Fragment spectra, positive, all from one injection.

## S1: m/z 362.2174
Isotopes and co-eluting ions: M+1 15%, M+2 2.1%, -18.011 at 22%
m/z 279.2990   35 / 113.0598   38 = C6H9O2+ / 101.0599   39 = C5H9O2+ / 99.0440   100 = C5H7O2+ / 97.0645   60 = C6H9O+ / 88.1119   35
Result: Ion formula C17H32NO7+; adduct and structure open. Confidence 0.97. Retention 9.0 min. Energy setting: 30.

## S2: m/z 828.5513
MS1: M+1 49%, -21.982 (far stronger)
m/z 828.5502   16 = C46H80NNaO8P+ (precursor) / 769.4755   27 = C43H71NaO8P+ (loss of C3H9N) / 646.4840   9 / 645.4851   100 / 623.5013   15 / 612.5042   2 / 491.2523   3 / 185.0770   2 / 184.0731   31 / 163.1482   2 / 146.9815   71 = C2H5NaO4P+ / 121.1013   2 / 93.0696   4 = C7H9+
Result: Ion C46H80NNaO8P+, likely [M+Na]+ of C46H80NO8P; structure open. Class: Glycerophospholipids. Confidence 0.96. Retention 9.0 min. Energy setting: 30.

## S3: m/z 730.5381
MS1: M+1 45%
m/z 184.0733   100 = C5H15NO4P+ / 86.0963   3
Result: Ion formula C40H77NO8P+; adduct and structure open. Class: Glycerophospholipids. Confidence 1.00. Retention 9.0 min. Energy setting: 30.

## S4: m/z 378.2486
m/z 197.9073   53 / 192.9370   56 / 99.0438   100 = C5H7O2+ / 97.0645   85 = C6H9O+
Result: Ion formula C18H36NO7+; adduct and structure open. Confidence 0.91. Retention 9.1 min. Energy setting: 30.

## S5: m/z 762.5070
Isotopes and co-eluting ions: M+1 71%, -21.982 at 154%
m/z 621.4868   100 = C41H65O4+ / 337.2746   71 / 184.0733   37 = C5H15NO4P+ / 179.1202   19 / 97.1019   23 = C7H13+ / 81.0701   36 = C6H9+
Result: Ion formula C43H73NO8P+; adduct and structure open. Class: Glycerophospholipids. Confidence 0.99. Retention 9.0 min. Energy setting: 30.

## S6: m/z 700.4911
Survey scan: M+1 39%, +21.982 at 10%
m/z 560.4768   10 / 559.4717   100 = C36H63O4+ / 375.2167   4 / 370.1566   4 / 337.2747   5 / 149.1324   4 = C11H17+ / 135.1169   6 = C10H15+ / 123.1175   5 = C9H15+ / 121.1012   7 = C9H13+ / 109.1012   6 = C8H13+ / 95.0854   8 = C7H11+ / 93.0700   6 = C7H9+ / 83.0854   6 = C6H11+ / 81.0699   9 = C6H9+
Result: Level 3: PE 33:3 | C38H70NO8P | [M+H]+. Retention 9.1 min. Energy setting: 30.

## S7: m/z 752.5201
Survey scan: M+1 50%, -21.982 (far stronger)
m/z 752.5198   24 = C40H76NNaO8P+ (precursor) / 694.4608   4 / 693.4458   36 = C37H67NaO8P+ (loss of C3H9N) / 570.4595   6 / 569.4536   71 / 548.4820   5 = C38H62NO+ / 547.4724   28 = C35H63O4+ / 268.9811   4 / 223.7422   4 / 184.0731   10 / 146.9817   100 = C2H5NaO4P+ / 109.1012   3 / 95.0854   5 = C7H11+ / 86.0963   22 = C5H12N+ / 85.8647   3
Result: Ion C40H76NNaO8P+, likely [M+Na]+ of C40H76NO8P; structure open. Confidence 0.97. Retention 9.0 min. Energy setting: 30.

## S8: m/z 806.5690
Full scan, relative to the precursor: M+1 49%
m/z 184.0734   100 = C5H15NO4P+ / 86.0963   3
Result: [M+H]+ of PC 38:6, C46H80NO8P. Confidence 0.96. Retention 9.1 min. Energy setting: 30.

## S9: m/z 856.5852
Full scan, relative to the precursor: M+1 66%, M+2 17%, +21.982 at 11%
m/z 200.9462   2 / 184.0732   100 = C5H15NO4P+ / 124.9999   2
Result: Ion C50H83NO8P+, likely [M+H]+ of C50H82NO8P; structure open. Class: Glycerophospholipids. Confidence 0.97. Retention 9.0 min. Energy setting: 30.

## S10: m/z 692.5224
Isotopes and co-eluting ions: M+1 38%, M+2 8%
m/z 692.5197   2 = C37H75NO8P+ (precursor) / 184.0732   100 = C5H15NO4P+ / 86.0964   2
Result: Fragments are those of a phosphatidylcholine. Mass fits PC 29:0, C37H74NO8P, as [M+H]+. Retention 9.1 min. Energy setting: 30.

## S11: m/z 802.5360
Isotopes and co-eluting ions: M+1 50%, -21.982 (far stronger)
m/z 802.5427   15 = C44H78NNaO8P+ (precursor) / 779.9937   5 / 743.4541   20 / 620.4763   7 = C35H68NNaO4P+ / 619.4693   94 / 597.4930   9 / 550.7818   5 / 519.6915   5 / 420.0836   4 / 343.8586   5 / 184.0733   100 / 150.9653   5 / 146.9816   54 = C2H5NaO4P+ / 107.0852   6 = C8H11+ / 86.0960   20 = C5H12N+
Result: Ion formula C44H78NNaO8P+; adduct and structure open. Class: Glycerophospholipids. Confidence 0.99. Retention 9.0 min. Energy setting: 30.

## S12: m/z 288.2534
m/z 288.2513   23 = C16H34NO3+ (precursor) / 227.2003   35 = C14H27O2+ (loss of C2H7NO) / 106.0860   100 = C4H12NO2+ / 88.0758   50 = C4H10NO+
Result: Lauryl diethanolamide, CCCCCCCCCCCC(=O)N(CCO)CCO or a close isomer (C16H33NO3, [M+H]+). Class: Fatty Acyls. Confidence 0.99. Retention 9.0 min. Energy setting: 30.
Candidates for C16H33NO3 [M+H]+, with the chance of each: Lauryl diethanolamide, CCCCCCCCCCCC(=O)N(CCO)CCO 0.16; none of these 0.84

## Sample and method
MS platform: Thermo Orbitrap ID-X Tribrid
Study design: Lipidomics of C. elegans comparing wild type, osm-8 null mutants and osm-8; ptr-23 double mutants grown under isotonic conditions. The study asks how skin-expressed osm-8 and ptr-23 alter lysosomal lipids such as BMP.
Run type: pooled QC
Method: positive mode lipidomics, C18
Sample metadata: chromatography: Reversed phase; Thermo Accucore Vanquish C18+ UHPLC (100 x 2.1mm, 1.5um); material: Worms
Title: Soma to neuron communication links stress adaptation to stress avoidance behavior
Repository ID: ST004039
